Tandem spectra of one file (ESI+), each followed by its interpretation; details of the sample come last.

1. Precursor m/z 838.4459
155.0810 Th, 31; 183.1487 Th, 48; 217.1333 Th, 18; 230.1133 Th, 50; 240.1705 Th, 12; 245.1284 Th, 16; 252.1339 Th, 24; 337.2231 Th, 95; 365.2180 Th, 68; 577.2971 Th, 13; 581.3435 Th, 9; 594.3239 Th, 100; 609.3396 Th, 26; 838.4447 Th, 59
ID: Fragments: 594.3239 C27H44N7O8+, 230.1133 C9H16N3O4+. Ion C41H60N9O10+, likely [M+H]+ of C41H59N9O10; structure open. Likely class: Peptidomimetics. RT = 307 s.
Possible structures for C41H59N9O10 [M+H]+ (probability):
- 0.52 CCC(C)C(NC(=O)C1CCCN1C(=O)CNC(=O)C1CCCN1C(=O)C(Cc1ccccc1)NC(=O)C1CCCN1)C(=O)N1CCCC1C(=O)NC(CC(N)=O)C(=O)O
- 0.05 CC(C)CC(NC(=O)C1CCCN1C(=O)CNC(=O)C1CCCN1C(=O)C(Cc1ccccc1)NC(=O)C1CCCN1)C(=O)N1CCCC1C(=O)NC(CC(N)=O)C(=O)O (in silico)
- 0.43 none of these

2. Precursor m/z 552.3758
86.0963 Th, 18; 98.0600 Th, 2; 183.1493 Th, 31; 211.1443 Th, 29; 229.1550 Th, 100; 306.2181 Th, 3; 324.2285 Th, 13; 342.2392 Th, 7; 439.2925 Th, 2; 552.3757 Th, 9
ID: Main product ions: 229.1550 C11H21N2O3+, 211.1443 C11H19N2O2+, 183.1493 C10H19N2O+. Ion C28H50N5O6+, likely [M+H]+ of C28H49N5O6; structure open. Likely class: Carboxylic acids and derivatives. RT = 335 s.
Possible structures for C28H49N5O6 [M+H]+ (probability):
- 0.33 CC(C)CC(N)C(=O)N1CCCC1C(=O)NC(CC(C)C)C(=O)N1CCCC1C(=O)NC(CC(C)C)C(=O)O
- 0.10 CCC(C)C(N)C(=O)N1CCCC1C(=O)NC(C(=O)N1CCCC1C(=O)NC(C(=O)O)C(C)CC)C(C)CC (in silico)
- 0.57 none of these

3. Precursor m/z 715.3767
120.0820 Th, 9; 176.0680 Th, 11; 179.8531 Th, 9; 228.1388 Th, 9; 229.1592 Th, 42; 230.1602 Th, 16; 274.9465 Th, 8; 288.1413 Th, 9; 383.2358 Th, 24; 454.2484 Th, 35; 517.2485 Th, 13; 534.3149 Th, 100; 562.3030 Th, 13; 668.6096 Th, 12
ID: No annotation. RT = 339 s

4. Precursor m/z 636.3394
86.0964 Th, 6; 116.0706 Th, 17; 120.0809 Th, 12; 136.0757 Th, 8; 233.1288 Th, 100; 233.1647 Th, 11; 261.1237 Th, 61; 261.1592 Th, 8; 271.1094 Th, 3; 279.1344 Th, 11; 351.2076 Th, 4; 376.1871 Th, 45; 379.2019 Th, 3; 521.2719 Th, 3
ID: Main product ions: 376.1871 C19H26N3O5+, 279.1344 C14H19N2O4+, 261.1237 C14H17N2O3+, 233.1288 C13H17N2O2+, 120.0809 C8H10N+, 116.0706 C5H10NO2+. Ion C34H46N5O7+, likely [M+H]+ of C34H45N5O7; structure open. RT = 340 s.
Possible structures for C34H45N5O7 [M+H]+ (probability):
- 0.06 CC(C)CC(NC(=O)C(N)Cc1ccccc1)C(=O)N1CCCC1C(=O)NC(Cc1ccc(O)cc1)C(=O)N1CCCC1C(=O)O (in silico)
- 0.05 CCC(C)C(NC(=O)C(N)Cc1ccccc1)C(=O)N1CCCC1C(=O)NC(Cc1ccc(O)cc1)C(=O)N1CCCC1C(=O)O (in silico)
- 0.89 none of these

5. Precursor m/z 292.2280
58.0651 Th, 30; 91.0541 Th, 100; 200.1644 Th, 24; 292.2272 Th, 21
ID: Fragments: 91.0541 C7H7+, 58.0651 C3H8N+. Ion C18H30NO2+, likely [M]+ of C18H30NO2; structure open. Likely class: Benzene and substituted derivatives. RT = 310 s.
Possible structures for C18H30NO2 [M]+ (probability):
- 0.13 C[N+](C)(CCCCCCCCC(=O)O)Cc1ccccc1 (in silico)
- 0.87 none of these

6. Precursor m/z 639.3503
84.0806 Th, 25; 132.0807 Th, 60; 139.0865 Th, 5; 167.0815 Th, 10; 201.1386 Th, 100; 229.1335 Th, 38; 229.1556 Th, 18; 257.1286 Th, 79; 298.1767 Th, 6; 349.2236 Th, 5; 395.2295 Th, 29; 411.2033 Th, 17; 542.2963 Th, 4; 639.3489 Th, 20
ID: Ion C33H47N6O7+, likely [M+H]+ of C33H46N6O7; structure open. RT = 308 s

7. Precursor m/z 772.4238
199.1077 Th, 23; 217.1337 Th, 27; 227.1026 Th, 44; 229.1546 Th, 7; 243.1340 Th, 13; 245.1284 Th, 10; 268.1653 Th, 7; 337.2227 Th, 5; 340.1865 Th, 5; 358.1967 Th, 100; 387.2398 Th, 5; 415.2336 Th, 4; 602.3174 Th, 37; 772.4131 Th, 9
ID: Fragment formulas: 602.3174 C30H44N5O8+, 358.1967 C16H28N3O6+, 227.1026 C10H15N2O4+. Ion C38H58N7O10+, likely [M+H]+ of C38H57N7O10; structure open. RT = 322 s

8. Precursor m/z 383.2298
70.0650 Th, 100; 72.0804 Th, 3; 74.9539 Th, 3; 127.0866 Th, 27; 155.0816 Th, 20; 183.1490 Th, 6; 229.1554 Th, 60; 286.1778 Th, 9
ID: Fragments: 229.1554 C11H21N2O3+, 70.0650 C4H8N+. Ion C18H31N4O5+, likely [M+H]+ of C18H30N4O5; structure open. Likely class: Polypeptides. RT = 334 s.
Possible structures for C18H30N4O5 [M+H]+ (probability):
- 0.10 CC(C)CC(NC(=O)C1CCCN1C(=O)C1CCCN1C(=O)CN)C(=O)O (in silico)
- 0.06 CCC(C)C(NC(=O)C1CCCN1C(=O)C1CCCN1C(=O)CN)C(=O)O (in silico)
- 0.84 none of these

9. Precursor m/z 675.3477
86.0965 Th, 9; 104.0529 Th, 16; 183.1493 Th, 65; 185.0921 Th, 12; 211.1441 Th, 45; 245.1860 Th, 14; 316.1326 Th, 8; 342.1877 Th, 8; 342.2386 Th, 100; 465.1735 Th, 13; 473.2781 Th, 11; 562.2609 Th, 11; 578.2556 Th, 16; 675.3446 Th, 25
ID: Unassigned. RT = 309 s

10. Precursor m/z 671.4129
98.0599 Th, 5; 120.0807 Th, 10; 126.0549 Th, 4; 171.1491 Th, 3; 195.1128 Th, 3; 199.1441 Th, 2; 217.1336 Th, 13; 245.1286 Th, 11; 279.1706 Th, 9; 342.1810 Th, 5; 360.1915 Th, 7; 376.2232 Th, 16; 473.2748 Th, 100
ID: Ion C35H55N6O7+, likely [M+H]+ of C35H54N6O7; structure open. Likely class: Polypeptides. RT = 338 s.
Possible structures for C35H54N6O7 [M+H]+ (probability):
- 0.57 CC(C)CC(NC(=O)C(Cc1ccccc1)NC(=O)C1CCCN1C(=O)C1CCCN1C(=O)C(NC(=O)C(N)C(C)C)C(C)C)C(=O)O
- 0.05 CCC(C)C(NC(=O)C(Cc1ccccc1)NC(=O)C1CCCN1C(=O)C1CCCN1C(=O)C(NC(=O)C(N)C(C)C)C(C)C)C(=O)O (in silico)
- 0.38 none of these

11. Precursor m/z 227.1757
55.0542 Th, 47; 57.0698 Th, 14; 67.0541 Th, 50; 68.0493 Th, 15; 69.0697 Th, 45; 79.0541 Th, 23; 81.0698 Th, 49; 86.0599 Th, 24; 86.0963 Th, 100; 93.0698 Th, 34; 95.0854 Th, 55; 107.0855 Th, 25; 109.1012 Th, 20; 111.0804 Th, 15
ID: Fragment formulas: 95.0854 C7H11+, 86.0963 C5H12N+, 67.0541 C5H7+. The ion is C12H23N2O2+. Likely class: Carboxylic acids and derivatives. May be an in-source fragment. RT = 331 s

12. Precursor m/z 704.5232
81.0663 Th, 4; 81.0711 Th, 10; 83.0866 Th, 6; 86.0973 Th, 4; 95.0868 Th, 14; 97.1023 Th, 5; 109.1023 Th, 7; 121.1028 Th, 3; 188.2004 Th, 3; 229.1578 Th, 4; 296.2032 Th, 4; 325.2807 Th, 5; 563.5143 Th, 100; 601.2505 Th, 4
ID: Peaks explained: 563.5143 C33H72O4P+, 86.0973 C5H12N+. The ion is C38H75NO8P+. Likely class: Glycerophospholipids. RT = 327 s

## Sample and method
Sample origin: Escherichia coli
Mass spectrometer: Orbitrap ID-X
Method: Orbitrap ID-X LC-MS/MS
Medium: LB
Extract: methanol pellet extraction
Title: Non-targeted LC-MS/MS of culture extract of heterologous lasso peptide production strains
